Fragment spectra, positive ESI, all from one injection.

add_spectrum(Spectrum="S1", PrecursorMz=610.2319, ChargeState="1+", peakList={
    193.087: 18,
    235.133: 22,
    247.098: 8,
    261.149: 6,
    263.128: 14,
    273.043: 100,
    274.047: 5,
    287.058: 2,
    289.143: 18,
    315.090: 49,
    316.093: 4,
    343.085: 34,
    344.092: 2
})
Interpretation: Not annotated. Retention 313 s.

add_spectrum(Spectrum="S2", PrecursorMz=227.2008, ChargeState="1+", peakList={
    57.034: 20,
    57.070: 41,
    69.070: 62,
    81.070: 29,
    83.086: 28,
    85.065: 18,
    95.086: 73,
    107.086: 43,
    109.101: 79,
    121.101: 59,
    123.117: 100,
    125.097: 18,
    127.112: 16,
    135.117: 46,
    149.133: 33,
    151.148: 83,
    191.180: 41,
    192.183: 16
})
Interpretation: Ion formula C14H27O2+; adduct and structure open. (p = 1.00). Retention 313 s.
Annotated peaks: 57.034 C3H5O+; 57.070 C4H9+; 69.070 C5H9+; 81.070 C6H9+; 83.086 C6H11+; 85.065 C5H9O+; 95.086 C7H11+; 107.086 C8H11+; 109.101 C8H13+; 121.101 C9H13+; 123.117 C9H15+; 125.097 C8H13O+; 127.112 C8H15O+; 149.133 C11H17+; 151.148 C11H19+; 191.180 C14H23+

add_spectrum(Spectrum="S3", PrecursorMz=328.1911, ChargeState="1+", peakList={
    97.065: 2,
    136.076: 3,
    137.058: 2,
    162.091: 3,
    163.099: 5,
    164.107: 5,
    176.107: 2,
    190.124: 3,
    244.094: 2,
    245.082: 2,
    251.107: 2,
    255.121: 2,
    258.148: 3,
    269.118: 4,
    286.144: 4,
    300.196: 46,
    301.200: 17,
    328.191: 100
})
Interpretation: Ion formula C20H26NO3+; adduct and structure open. (p = 0.99). Retention 315 s.
Annotated peaks: 97.065 C6H9O+; 136.076 C8H10NO+; 162.091 C10H12NO+; 163.099 C10H13NO+•; 164.107 C10H14NO+; 176.107 C11H14NO+; 190.124 C12H16NO+; 251.107 C17H15O2+; 258.148 C16H20NO2+; 269.118 C17H17O3+; 286.144 C17H20NO3+; 300.196 C19H26NO2+; 328.191 C20H26NO3+ (precursor)

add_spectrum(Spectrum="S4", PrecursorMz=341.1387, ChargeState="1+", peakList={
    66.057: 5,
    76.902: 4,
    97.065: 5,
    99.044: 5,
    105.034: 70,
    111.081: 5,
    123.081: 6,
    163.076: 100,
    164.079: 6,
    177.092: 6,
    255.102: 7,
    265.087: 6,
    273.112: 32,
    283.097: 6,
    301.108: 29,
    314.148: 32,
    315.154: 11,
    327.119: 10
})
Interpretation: Ion formula C20H21O5+; adduct and structure open. Likely class: Benzene and substituted derivatives. (p = 0.99). Retention 316 s.
Annotated peaks: 97.065 C6H9O+; 99.044 C5H7O2+; 105.034 C7H5O+; 111.081 C7H11O+; 163.076 C10H11O2+; 177.092 C11H13O2+; 255.102 C16H15O3+; 265.087 C17H13O3+; 273.112 C16H17O4+; 283.097 C17H15O4+; 301.108 C17H17O5+

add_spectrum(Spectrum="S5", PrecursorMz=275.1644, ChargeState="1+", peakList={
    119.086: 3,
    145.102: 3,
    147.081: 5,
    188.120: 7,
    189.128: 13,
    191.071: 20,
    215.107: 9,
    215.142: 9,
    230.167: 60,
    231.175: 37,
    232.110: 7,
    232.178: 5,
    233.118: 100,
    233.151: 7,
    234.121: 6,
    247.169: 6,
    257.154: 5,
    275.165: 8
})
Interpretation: Ion formula C17H23O3+; adduct and structure open. (p = 0.93). Retention 316 s.
Annotated peaks: 147.081 C10H11O+; 189.128 C13H17O+; 191.071 C11H11O3+; 215.107 C14H15O2+; 230.167 C16H22O+•; 231.175 C16H23O+; 233.118 C14H17O3+; 247.169 C16H23O2+; 257.154 C17H21O2+; 275.165 C17H23O3+ (precursor)

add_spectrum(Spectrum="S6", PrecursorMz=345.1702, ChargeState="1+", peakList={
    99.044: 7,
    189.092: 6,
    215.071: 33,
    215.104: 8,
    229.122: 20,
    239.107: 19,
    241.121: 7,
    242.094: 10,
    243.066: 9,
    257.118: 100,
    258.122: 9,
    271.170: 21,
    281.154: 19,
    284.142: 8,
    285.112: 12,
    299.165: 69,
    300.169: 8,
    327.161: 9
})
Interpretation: Ion formula C20H25O5+; adduct and structure open. (p = 1.00). Retention 316 s.
Annotated peaks: 99.044 C5H7O2+; 189.092 C12H13O2+; 215.071 C13H11O3+; 229.122 C15H17O2+; 239.107 C16H15O2+; 242.094 C15H14O3+•; 243.066 C14H11O4+; 257.118 C16H17O3+; 271.170 C18H23O2+; 281.154 C19H21O2+; 285.112 C17H17O4+; 299.165 C19H23O3+; 327.161 C20H23O4+

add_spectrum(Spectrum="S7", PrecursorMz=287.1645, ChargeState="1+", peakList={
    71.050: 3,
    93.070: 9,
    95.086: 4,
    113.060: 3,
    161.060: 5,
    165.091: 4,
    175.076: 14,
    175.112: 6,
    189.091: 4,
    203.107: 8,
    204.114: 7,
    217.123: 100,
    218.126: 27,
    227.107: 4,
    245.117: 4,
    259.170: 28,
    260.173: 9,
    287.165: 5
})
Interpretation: Ion formula C18H23O3+; adduct and structure open. (p = 0.99). Retention 319 s.
Annotated peaks: 93.070 C7H9+; 95.086 C7H11+; 161.060 C10H9O2+; 165.091 C10H13O2+; 175.076 C11H11O2+; 175.112 C12H15O+; 203.107 C13H15O2+; 217.123 C14H17O2+; 245.117 C15H17O3+; 259.170 C17H23O2+; 287.165 C18H23O3+ (precursor)

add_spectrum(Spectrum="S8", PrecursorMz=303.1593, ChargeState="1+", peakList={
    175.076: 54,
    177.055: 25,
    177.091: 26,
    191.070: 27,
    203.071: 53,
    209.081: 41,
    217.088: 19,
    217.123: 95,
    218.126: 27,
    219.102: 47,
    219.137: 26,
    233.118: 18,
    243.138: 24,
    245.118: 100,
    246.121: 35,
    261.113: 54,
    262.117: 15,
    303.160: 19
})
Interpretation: Ion formula C18H23O4+; adduct and structure open. (p = 0.98). Retention 325 s.
Annotated peaks: 175.076 C11H11O2+; 177.055 C10H9O3+; 177.091 C11H13O2+; 191.070 C11H11O3+; 203.071 C12H11O3+; 209.081 C11H13O4+; 217.123 C14H17O2+; 219.102 C13H15O3+; 233.118 C14H17O3+; 243.138 C16H19O2+; 245.118 C15H17O3+; 261.113 C15H17O4+; 303.160 C18H23O4+ (precursor)

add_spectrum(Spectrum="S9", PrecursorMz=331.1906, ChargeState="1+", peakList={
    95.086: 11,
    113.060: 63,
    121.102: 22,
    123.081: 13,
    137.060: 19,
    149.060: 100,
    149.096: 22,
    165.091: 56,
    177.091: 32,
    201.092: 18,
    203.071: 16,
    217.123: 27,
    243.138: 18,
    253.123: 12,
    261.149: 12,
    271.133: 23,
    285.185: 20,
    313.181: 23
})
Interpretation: Ion formula C20H27O4+; adduct and structure open. (p = 1.00). Retention 326 s.
Annotated peaks: 95.086 C7H11+; 113.060 C6H9O2+; 121.102 C9H13+; 137.060 C8H9O2+; 149.060 C9H9O2+; 149.096 C10H13O+; 165.091 C10H13O2+; 177.091 C11H13O2+; 201.092 C13H13O2+; 203.071 C12H11O3+; 217.123 C14H17O2+; 243.138 C16H19O2+; 253.123 C17H17O2+; 261.149 C16H21O3+; 271.133 C17H19O3+; 285.185 C19H25O2+; 313.181 C20H25O3+

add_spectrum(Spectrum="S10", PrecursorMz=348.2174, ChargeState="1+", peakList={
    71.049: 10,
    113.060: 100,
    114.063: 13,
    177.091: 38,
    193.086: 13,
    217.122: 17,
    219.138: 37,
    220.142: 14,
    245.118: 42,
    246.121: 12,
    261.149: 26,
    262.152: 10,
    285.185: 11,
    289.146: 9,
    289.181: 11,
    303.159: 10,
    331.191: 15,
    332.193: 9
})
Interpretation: C20H30NO4+; most likely C20H26O4 as [M+NH4]+. No structure assigned. (p = 0.97). Retention 326 s.
Annotated peaks: 71.049 C4H7O+; 113.060 C6H9O2+; 177.091 C11H13O2+; 193.086 C11H13O3+; 217.122 C14H17O2+; 219.138 C14H19O2+; 245.118 C15H17O3+; 261.149 C16H21O3+; 285.185 C19H25O2+; 289.181 C18H25O3+; 303.159 C18H23O4+; 331.191 C20H27O4+

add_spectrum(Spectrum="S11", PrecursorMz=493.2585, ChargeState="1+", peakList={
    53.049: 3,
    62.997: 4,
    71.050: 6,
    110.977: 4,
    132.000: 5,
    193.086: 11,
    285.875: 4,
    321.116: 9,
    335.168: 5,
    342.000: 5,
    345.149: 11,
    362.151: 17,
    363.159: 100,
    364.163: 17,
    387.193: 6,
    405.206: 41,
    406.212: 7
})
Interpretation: Unknown. Retention 330 s.

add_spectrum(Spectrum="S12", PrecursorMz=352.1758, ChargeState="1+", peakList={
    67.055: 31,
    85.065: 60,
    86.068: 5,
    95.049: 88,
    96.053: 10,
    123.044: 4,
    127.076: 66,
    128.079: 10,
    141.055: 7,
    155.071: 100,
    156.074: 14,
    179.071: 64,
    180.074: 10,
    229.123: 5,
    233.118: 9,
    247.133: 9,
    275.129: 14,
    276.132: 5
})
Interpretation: C18H26NO6+; most likely C18H22O6 as [M+NH4]+. No structure assigned. (p = 0.97). Retention 331 s.
Annotated peaks: 67.055 C5H7+; 85.065 C5H9O+; 95.049 C6H7O+; 123.044 C7H7O2+; 127.076 C7H11O2+; 141.055 C7H9O3+; 155.071 C8H11O3+; 179.071 C10H11O3+; 229.123 C15H17O2+; 233.118 C14H17O3+; 247.133 C15H19O3+; 275.129 C16H19O4+

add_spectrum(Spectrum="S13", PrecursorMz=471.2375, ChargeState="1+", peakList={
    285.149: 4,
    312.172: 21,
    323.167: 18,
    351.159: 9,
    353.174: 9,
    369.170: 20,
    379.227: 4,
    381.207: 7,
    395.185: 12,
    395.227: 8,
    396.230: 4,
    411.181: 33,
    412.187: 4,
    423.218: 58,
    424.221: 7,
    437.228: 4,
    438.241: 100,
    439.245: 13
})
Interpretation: Not annotated. Retention 333 s.

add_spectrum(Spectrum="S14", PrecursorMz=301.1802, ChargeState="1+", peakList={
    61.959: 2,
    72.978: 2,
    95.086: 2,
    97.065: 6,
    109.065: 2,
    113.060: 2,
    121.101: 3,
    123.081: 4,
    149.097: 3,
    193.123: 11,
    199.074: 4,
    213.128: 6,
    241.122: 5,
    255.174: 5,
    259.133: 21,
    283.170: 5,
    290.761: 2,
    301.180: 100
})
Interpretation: Ion formula C19H25O3+; adduct and structure open. (p = 0.97). Retention 336 s.
Annotated peaks: 95.086 C7H11+; 97.065 C6H9O+; 109.065 C7H9O+; 113.060 C6H9O2+; 121.101 C9H13+; 149.097 C10H13O+; 193.123 C12H17O2+; 213.128 C15H17O+; 241.122 C16H17O2+; 259.133 C16H19O3+; 283.170 C19H23O2+; 301.180 C19H25O3+ (precursor)

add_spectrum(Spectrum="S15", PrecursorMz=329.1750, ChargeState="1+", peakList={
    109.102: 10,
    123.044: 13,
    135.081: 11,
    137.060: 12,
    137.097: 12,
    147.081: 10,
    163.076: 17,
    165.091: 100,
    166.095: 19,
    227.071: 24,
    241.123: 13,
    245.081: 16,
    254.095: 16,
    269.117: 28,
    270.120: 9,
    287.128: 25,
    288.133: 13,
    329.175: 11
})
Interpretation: Ion formula C20H25O4+; adduct and structure open. (p = 1.00). Retention 336 s.
Annotated peaks: 109.102 C8H13+; 123.044 C7H7O2+; 135.081 C9H11O+; 137.060 C8H9O2+; 137.097 C9H13O+; 147.081 C10H11O+; 163.076 C10H11O2+; 165.091 C10H13O2+; 227.071 C14H11O3+; 241.123 C16H17O2+; 245.081 C14H13O4+; 254.095 C16H14O3+•; 269.117 C17H17O3+; 287.128 C17H19O4+; 329.175 C20H25O4+ (precursor)

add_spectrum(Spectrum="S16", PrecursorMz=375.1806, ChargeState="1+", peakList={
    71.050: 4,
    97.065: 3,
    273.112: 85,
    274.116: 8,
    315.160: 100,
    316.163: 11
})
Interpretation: C21H27O6+; most likely C21H26O6 as [M+H]+. No structure assigned. (p = 0.99). Retention 340 s.
Annotated peaks: 273.112 C16H17O4+; 315.160 C19H23O4+

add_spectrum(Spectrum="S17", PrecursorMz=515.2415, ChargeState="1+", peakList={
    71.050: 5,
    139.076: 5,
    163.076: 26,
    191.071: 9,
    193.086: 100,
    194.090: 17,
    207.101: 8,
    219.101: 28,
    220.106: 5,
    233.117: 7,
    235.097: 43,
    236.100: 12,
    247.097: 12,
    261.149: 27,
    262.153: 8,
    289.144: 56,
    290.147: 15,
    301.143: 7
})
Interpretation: No annotation. Retention 341 s.

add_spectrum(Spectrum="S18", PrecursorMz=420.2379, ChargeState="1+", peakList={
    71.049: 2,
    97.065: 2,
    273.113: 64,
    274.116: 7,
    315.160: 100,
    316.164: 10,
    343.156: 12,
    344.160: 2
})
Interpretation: No annotation. Retention 341 s.

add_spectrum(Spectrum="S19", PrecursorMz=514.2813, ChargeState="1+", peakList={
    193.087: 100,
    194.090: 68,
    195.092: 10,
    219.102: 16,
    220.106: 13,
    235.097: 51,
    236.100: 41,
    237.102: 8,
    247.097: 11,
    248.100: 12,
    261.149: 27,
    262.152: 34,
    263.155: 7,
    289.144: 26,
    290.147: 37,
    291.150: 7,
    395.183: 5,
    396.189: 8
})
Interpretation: Not annotated. Retention 342 s.

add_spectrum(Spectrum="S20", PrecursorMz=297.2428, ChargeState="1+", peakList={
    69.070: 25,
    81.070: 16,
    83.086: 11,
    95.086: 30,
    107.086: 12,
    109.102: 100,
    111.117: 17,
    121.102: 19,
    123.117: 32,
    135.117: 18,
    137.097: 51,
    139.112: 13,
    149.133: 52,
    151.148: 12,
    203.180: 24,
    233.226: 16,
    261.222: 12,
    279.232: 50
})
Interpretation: Ion formula C18H33O3+; adduct and structure open. (p = 1.00). Retention 342 s.
Annotated peaks: 69.070 C5H9+; 81.070 C6H9+; 83.086 C6H11+; 95.086 C7H11+; 107.086 C8H11+; 109.102 C8H13+; 111.117 C8H15+; 121.102 C9H13+; 123.117 C9H15+; 135.117 C10H15+; 137.097 C9H13O+; 139.112 C9H15O+; 149.133 C11H17+; 151.148 C11H19+; 203.180 C15H23+; 261.222 C18H29O+; 279.232 C18H31O2+

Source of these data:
Species: Homo sapiens
Mass spectrometer: Q Exactive
Preparation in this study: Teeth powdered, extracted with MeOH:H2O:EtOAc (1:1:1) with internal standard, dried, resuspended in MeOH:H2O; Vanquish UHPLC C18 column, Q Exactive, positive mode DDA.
Treatment: peroxymonosulfate bleaching
Material: tooth crown (enamel and dentin)
Method: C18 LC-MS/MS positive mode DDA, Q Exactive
Title: phase 3 300 human teeth samples
Keywords: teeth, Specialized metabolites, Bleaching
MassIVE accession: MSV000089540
